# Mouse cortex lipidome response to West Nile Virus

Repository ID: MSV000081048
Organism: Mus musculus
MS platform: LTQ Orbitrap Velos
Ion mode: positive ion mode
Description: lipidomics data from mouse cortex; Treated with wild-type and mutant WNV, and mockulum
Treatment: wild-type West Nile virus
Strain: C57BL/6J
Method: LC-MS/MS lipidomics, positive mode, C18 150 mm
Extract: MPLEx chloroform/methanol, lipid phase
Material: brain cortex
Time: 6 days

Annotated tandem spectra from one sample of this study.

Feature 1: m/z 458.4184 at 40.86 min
# > 70 %
174.148 [C9H20NO2+]
# 30–70 %
325.309 [C21H41O2+] 458.419 [precursor]
# 10–30 %
156.138 [C9H18NO+]
# ≤ 10 %
440.409 [C27H54NO3+] 98.096 [C6H12N+] 116.107 441.310 192.159
C27H56NO4+; most likely C27H55NO4 as [M+H]+. No structure assigned. Likely class: Fatty Acyls. Estimated probability 0.94.
Chance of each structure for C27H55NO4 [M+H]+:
- CCCCCCCCCCCCCCCCCC(=O)OC(C)CN(CC(C)O)CC(C)O (in silico): 10%
- not listed: 90%

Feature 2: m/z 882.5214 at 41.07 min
# > 70 %
697.514
# 30–70 %
91.054 [C7H7+] 283.018 93.070 [C7H9+] 131.085 [C10H11+] 119.085 [C9H11+] 105.070 [C8H9+] 145.101 [C11H13+]
# 10–30 %
795.484 117.070 [C9H9+]
Lipid: PS 44:11 (C50H76NO10P, [M+H]+). Sum composition; the individual chains are not resolved.

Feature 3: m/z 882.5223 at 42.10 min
# > 70 %
824.490 697.515
# 30–70 %
131.085 [C10H11+] 91.054 [C7H7+] 119.085 [C9H11+] 105.070 [C8H9+] 795.481 117.069 [C9H9+]
# 10–30 %
93.070 [C7H9+] 107.085 [C8H11+]
PS 44:11, C50H76NO10P, [M+H]+; phosphatidylserine by its class-specific fragments.

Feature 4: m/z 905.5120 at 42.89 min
# > 70 %
283.018 [C6H13NaO9P+]
# 10–30 %
645.484 623.502
# ≤ 10 %
265.008 [C6H11NaO8P+] 663.494 203.052 415.221
Lipid PI 38:6 (C47H79O13P, [M+Na]+); chains and positions are not fixed. Estimated probability 0.98.

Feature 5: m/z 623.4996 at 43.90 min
# > 70 %
623.502 [precursor] 95.085 [C7H11+]
# 30–70 %
131.085 [C10H11+] 91.054 [C7H7+] 109.101 [C8H13+] 93.070 [C7H9+] 119.085 [C9H11+] 105.070 [C8H9+] 117.070 [C9H9+] 145.101 [C11H13+]
C41H67O4+; most likely C41H68O5 as [M+H-H2O]+. No structure assigned. Estimated probability 0.96.

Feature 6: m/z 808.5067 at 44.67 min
# > 70 %
184.073
# 30–70 %
623.501
# 10–30 %
313.272 [C19H37O3+] 95.085 [C7H11+]
# ≤ 10 %
93.069 [C7H9+] 91.054 [C7H7+] 159.116 [C12H15+] 145.100 [C11H13+] 808.514 [precursor] 131.085 [C10H11+]
[M+H]+ of PS 38:6, C44H74NO10P (rule-based lipid annotation). Sum composition; the individual chains are not resolved.

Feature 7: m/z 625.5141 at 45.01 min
# > 70 %
339.288 [C21H39O3+] 625.517 [precursor] 95.085 [C7H11+]
# 30–70 %
109.101 [C8H13+] 119.085 [C9H11+] 121.101 [C9H13+] 91.054 [C7H7+] 105.070 [C8H9+] 133.101 [C10H13+] 93.070 [C7H9+]
C41H69O4+; most likely C41H70O5 as [M+H-H2O]+. No structure assigned. Likely class: Glycerolipids. Estimated probability 0.98.

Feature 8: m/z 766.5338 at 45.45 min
# > 70 %
341.304 [C21H41O3+]
# 30–70 %
625.518 [C41H69O4+]
# 10–30 %
201.163 [C15H21+] 131.085 [C10H11+] 341.246 [C23H33O2+] 95.085 [C7H11+] 267.210 [C20H27+] 117.070 [C9H9+] 145.101 [C11H13+] 243.210 [C18H27+]
The ion is C43H77NO8P+. Estimated probability 1.00.

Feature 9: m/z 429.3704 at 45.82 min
# > 70 %
165.091 [C10H13O2+]
# 10–30 %
429.372 [precursor] 163.111 [C11H15O+] 205.122 [C13H17O2+] 191.106 [C12H15O2+] 177.090 [C11H13O2+] 219.137 [C14H19O2+]
# ≤ 10 %
149.096 [C10H13O+] 175.111 [C12H15O+] 98.984
The ion is C29H49O2+. Likely class: Prenol lipids. Estimated probability 0.99.

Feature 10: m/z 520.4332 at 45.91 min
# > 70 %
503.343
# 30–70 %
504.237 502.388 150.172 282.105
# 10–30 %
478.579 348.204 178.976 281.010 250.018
No annotation.

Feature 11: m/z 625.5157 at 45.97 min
# > 70 %
339.288 [C21H39O3+]
# 30–70 %
95.085 [C7H11+] 121.101 [C9H13+] 625.517 [precursor] 119.085 [C9H11+] 91.054 [C7H7+]
# 10–30 %
135.116 [C10H15+] 109.101 [C8H13+] 93.070 [C7H9+] 105.070 [C8H9+]
C41H69O4+; most likely C41H70O5 as [M+H-H2O]+. No structure assigned. Likely class: Glycerolipids. Estimated probability 0.98.

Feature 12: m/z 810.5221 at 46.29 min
# > 70 %
184.073 [C5H15NO4P+]
# 10–30 %
712.443 [C42H65O7P+•] 625.516 339.288 [C21H39O3+]
# ≤ 10 %
207.998 313.271 447.333 95.085 124.999 185.078
C44H77NO10P+; most likely C44H76NO10P as [M+H]+. No structure assigned. Estimated probability 0.93.

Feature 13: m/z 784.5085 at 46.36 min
# > 70 %
184.073 [C5H15NO4P+]
# 10–30 %
599.500 [C39H67O4+] 207.997 313.273 [C19H37O3+]
# ≤ 10 %
686.426 185.076 643.524 106.851 289.728 203.178
C42H75NO10P+; most likely C42H74NO10P as [M+H]+. No structure assigned. Estimated probability 0.98.

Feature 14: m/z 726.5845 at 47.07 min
# > 70 %
264.268 [C18H34N+]
# 10–30 %
252.268 [C17H34N+] 282.279 [C18H36NO+]
# ≤ 10 %
546.524 548.539
[M+H]+ of HexCer 18:1;O2/18:1, C42H79NO8 (rule-based lipid annotation).

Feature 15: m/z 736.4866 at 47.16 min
# > 70 %
95.085 [C7H11+] 91.054 [C7H7+]
# 30–70 %
184.073 [C5H15NO4P+] 131.085 [C10H11+] 93.070 [C7H9+] 105.070 [C8H9+] 119.085 [C9H11+] 109.101 [C8H13+] 595.470 [C39H63O4+] 117.070 [C9H9+]
The ion is C41H71NO8P+. Estimated probability 1.00.

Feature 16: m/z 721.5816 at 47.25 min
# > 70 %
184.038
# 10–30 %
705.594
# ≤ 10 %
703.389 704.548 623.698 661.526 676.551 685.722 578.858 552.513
Unknown.

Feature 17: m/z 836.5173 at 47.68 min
# > 70 %
695.501 [C47H67O4+]
# 30–70 %
91.054 [C7H7+] 131.085 [C10H11+] 119.085 [C9H11+] 93.070 [C7H9+] 105.070 [C8H9+] 117.070 [C9H9+]
# 10–30 %
145.101 [C11H13+] 133.101 [C10H13+] 95.085 [C7H11+]
PE 44:12, C49H74NO8P, [M+H]+; phosphatidylethanolamine by its class-specific fragments.

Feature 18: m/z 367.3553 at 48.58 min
# > 70 %
367.356 [precursor] 313.309 [C20H41O2+]
# 10–30 %
95.085 [C7H11+] 109.101 [C8H13+] 97.101 [C7H13+]
# ≤ 10 %
295.299 [C20H39O+] 123.116 [C9H15+] 111.117 [C8H15+] 137.132 [C10H17+] 103.075 [C5H11O2+]
The ion is C24H47O2+. Likely class: Fatty Acyls. Estimated probability 0.92.

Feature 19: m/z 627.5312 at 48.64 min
# > 70 %
95.085 [C7H11+]
# 30–70 %
91.054 [C7H7+] 105.070 [C8H9+] 109.101 [C8H13+] 93.070 [C7H9+] 119.085 [C9H11+] 133.101 [C10H13+] 121.101 [C9H13+]
# 10–30 %
107.085 [C8H11+] 131.085 [C10H11+]
C41H71O4+; most likely C41H72O5 as [M+H-H2O]+. No structure assigned. Estimated probability 0.96.

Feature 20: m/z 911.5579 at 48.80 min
# > 70 %
341.304 [C21H41O3+] 367.262 [C25H35O2+]
# 30–70 %
311.236 [C22H31O+] 651.533 293.226 [C22H29+]
# 10–30 %
269.226 [C20H29+] 385.273 [C25H37O3+] 213.163 [C16H21+] 669.547 [C43H73O5+] 395.315 [C24H43O4+]
C49H84O13P+; most likely C49H83O13P as [M+H]+. No structure assigned. Estimated probability 0.93.

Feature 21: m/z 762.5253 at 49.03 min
# > 70 %
577.518 [C37H69O4+]
# 30–70 %
184.073
# 10–30 %
95.085 [C7H11+] 109.101 [C8H13+] 265.252 [C18H33O+] 621.486 [C34H70O7P+] 121.101 [C9H13+]
# ≤ 10 %
239.237 [C16H31O+] 97.101 [C7H13+] 135.116 [C10H15+]
Level 3: PS 34:1 | C40H76NO10P | [M+H]+.

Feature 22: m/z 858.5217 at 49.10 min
# > 70 %
207.997 [C3H8NNaO6P+]
# 30–70 %
673.515
# 10–30 %
184.073 120.966 651.533
# ≤ 10 %
110.021 [C3H5NNaO2+] 185.076 443.253 487.220 95.085
C46H78NNaO10P+; most likely C46H78NO10P as [M+Na]+. No structure assigned. Estimated probability 0.98.

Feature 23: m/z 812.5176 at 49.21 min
# > 70 %
714.458 [C42H67O7P+•]
# 30–70 %
184.073 [C5H15NO4P+]
# 10–30 %
91.054 [C7H7+] 119.085 [C9H11+] 374.162 [C21H27O4P+•] 105.070 [C8H9+] 373.158 [C28H21O+] 93.070 [C7H9+] 117.069 [C9H9+] 95.085 [C7H11+]
The ion is C47H75NO8P+. Estimated probability 1.00.

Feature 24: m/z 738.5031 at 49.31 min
# > 70 %
597.487 [C39H65O4+]
# 30–70 %
311.257 [C19H35O3+]
# 10–30 %
184.073 [C5H15NO4P+]
# ≤ 10 %
203.179 [C15H23+] 237.221 [C16H29O+] 119.085 [C9H11+] 121.101 [C9H13+] 330.278 [C22H36NO+] 95.085 135.116
The ion is C41H73NO8P+. Estimated probability 1.00.

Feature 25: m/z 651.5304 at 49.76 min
# > 70 %
651.534 [precursor] 95.085 [C7H11+]
# 30–70 %
91.054 [C7H7+] 131.085 [C10H11+] 109.101 [C8H13+] 105.070 [C8H9+] 93.070 [C7H9+] 119.085 [C9H11+] 117.070 [C9H9+] 145.101 [C11H13+]
C43H71O4+; most likely C43H72O5 as [M+H-H2O]+. No structure assigned. Likely class: Glycerolipids. Estimated probability 0.95.

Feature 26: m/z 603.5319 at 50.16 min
# > 70 %
95.085 [C7H11+]
# 30–70 %
109.101 [C8H13+] 121.101 [C9H13+] 135.116 [C10H15+] 97.101 [C7H13+]
# 10–30 %
93.070 [C7H9+] 107.085 [C8H11+] 123.116 [C9H15+] 149.132 [C11H17+] 111.117 [C8H15+]
C39H71O4+; most likely C39H72O5 as [M+H-H2O]+. No structure assigned. Estimated probability 0.95.

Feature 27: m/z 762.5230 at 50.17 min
# > 70 %
577.517 [C37H69O4+] 184.073
# 10–30 %
621.484 [C34H70O7P+]
# ≤ 10 %
185.076 265.251 [C18H33O+] 95.085 [C7H11+] 352.283 [C21H38NO3+] 239.236 313.273 339.289
Lipid: PS 34:1 (C40H76NO10P, [M+H]+).

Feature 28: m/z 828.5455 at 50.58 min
# > 70 %
645.484
# 30–70 %
146.981 [C2H5NaO4P+]
# 10–30 %
623.501
# ≤ 10 %
769.476 [C43H71NaO8P+] 441.236 [C21H39NaO6P+] 184.073 828.548 [precursor]
C46H80NNaO8P+; most likely C46H80NO8P as [M+Na]+. No structure assigned. Likely class: Glycerophospholipids. Estimated probability 0.98.

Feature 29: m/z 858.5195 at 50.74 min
# > 70 %
207.997 [C3H8NNaO6P+]
# 30–70 %
184.073 673.514
# 10–30 %
120.966 651.533
# ≤ 10 %
110.021 [C3H5NNaO2+] 185.077 443.252 771.490 487.220
C46H78NNaO10P+; most likely C46H78NO10P as [M+Na]+. No structure assigned. Estimated probability 0.98.

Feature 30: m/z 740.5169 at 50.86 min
# > 70 %
95.085 [C7H11+]
# 30–70 %
109.101 [C8H13+] 599.502 [C39H67O4+] 123.116 [C9H15+] 93.070 [C7H9+] 121.101 [C9H13+] 306.278 [C20H36NO+]
# 10–30 %
263.236 [C18H31O+] 107.085 [C8H11+] 133.101 [C10H13+]
Fragments are those of a phosphatidylethanolamine. Mass fits PE 36:4, C41H74NO8P, as [M+H]+.

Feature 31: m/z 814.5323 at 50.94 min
# > 70 %
673.516 [C45H69O4+]
# 10–30 %
93.070 [C7H9+] 91.054 [C7H7+] 716.457 [C45H65O5P+•] 107.085 [C8H11+] 131.085 [C10H11+] 119.085 [C9H11+] 95.085 [C7H11+] 105.070 [C8H9+] 121.101 [C9H13+]
The ion is C47H77NO8P+. Estimated probability 0.99.

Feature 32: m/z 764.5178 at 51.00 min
# > 70 %
339.288 [C21H39O3+] 623.501 [C41H67O4+]
# 30–70 %
184.073 [C5H15NO4P+] 104.107 [C5H14NO+]
# 10–30 %
95.085 [C7H11+] 121.101 [C9H13+] 131.085 [C10H11+] 135.116 [C10H15+] 93.070 [C7H9+] 119.085 [C9H11+]
The ion is C43H75NO8P+. Estimated probability 1.00.

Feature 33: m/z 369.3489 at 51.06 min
# > 70 %
369.351 [precursor]
# 10–30 %
161.132 [C12H17+] 147.117 [C11H15+] 135.117 [C10H15+]
# ≤ 10 %
109.101 [C8H13+] 175.148 [C13H19+] 149.132 [C11H17+] 95.085 [C7H11+] 259.241 [C19H31+] 243.210 [C18H27+]
The ion is C27H45+. Estimated probability 1.00.

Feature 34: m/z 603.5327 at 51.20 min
# > 70 %
603.534 [precursor]
# 30–70 %
95.085 [C7H11+] 109.101 [C8H13+] 135.116 [C10H15+] 121.101 [C9H13+] 265.252 [C18H33O+]
# 10–30 %
97.101 [C7H13+] 123.117 [C9H15+] 149.132 [C11H17+] 111.117 [C8H15+]
C39H71O4+; most likely C39H72O5 as [M+H-H2O]+. No structure assigned. Likely class: Glycerolipids. Estimated probability 0.96.

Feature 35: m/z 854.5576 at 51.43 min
# > 70 %
671.500
# 30–70 %
146.981 [C2H5NaO4P+]
# 10–30 %
649.518 795.492 [C45H73NaO8P+]
# ≤ 10 %
513.237 184.073 467.253 672.511 854.564 [precursor]
C48H82NNaO8P+; most likely C48H82NO8P as [M+Na]+. No structure assigned. Likely class: Glycerophospholipids. Estimated probability 0.91.

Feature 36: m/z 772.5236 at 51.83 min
# > 70 %
385.272 [C25H37O3+] 198.088 [C6H17NO4P+]
# 10–30 %
388.260 [C20H39NO4P+] 290.284 [C20H36N+] 119.085 [C9H11+] 93.070 [C7H9+] 184.073 [C5H15NO4P+] 91.054 [C7H7+]
# ≤ 10 %
105.070 [C8H9+] 133.101 [C10H13+]
C45H75NO7P+; most likely C45H74NO7P as [M+H]+. No structure assigned. Estimated probability 0.95.

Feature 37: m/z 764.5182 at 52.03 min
# > 70 %
623.502 [C41H67O4+]
# 10–30 %
95.085 [C7H11+] 313.273 [C19H37O3+]
# ≤ 10 %
131.085 [C10H11+] 109.101 [C8H13+] 91.054 [C7H7+] 119.085 [C9H11+] 239.236 [C16H31O+] 93.070 [C7H9+] 105.070 [C8H9+]
phosphatidylethanolamine; PE 38:6; C43H74NO8P; [M+H]+.

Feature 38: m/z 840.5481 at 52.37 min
# > 70 %
699.532
# 30–70 %
91.054 [C7H7+] 119.085 [C9H11+]
# 10–30 %
105.070 [C8H9+] 93.070 [C7H9+] 131.085 [C10H11+] 133.101 [C10H13+] 95.085 [C7H11+] 117.069 [C9H9+] 145.101 [C11H13+]
Fragments are those of a phosphatidylethanolamine. Mass fits PE 44:10, C49H78NO8P, as [M+H]+.
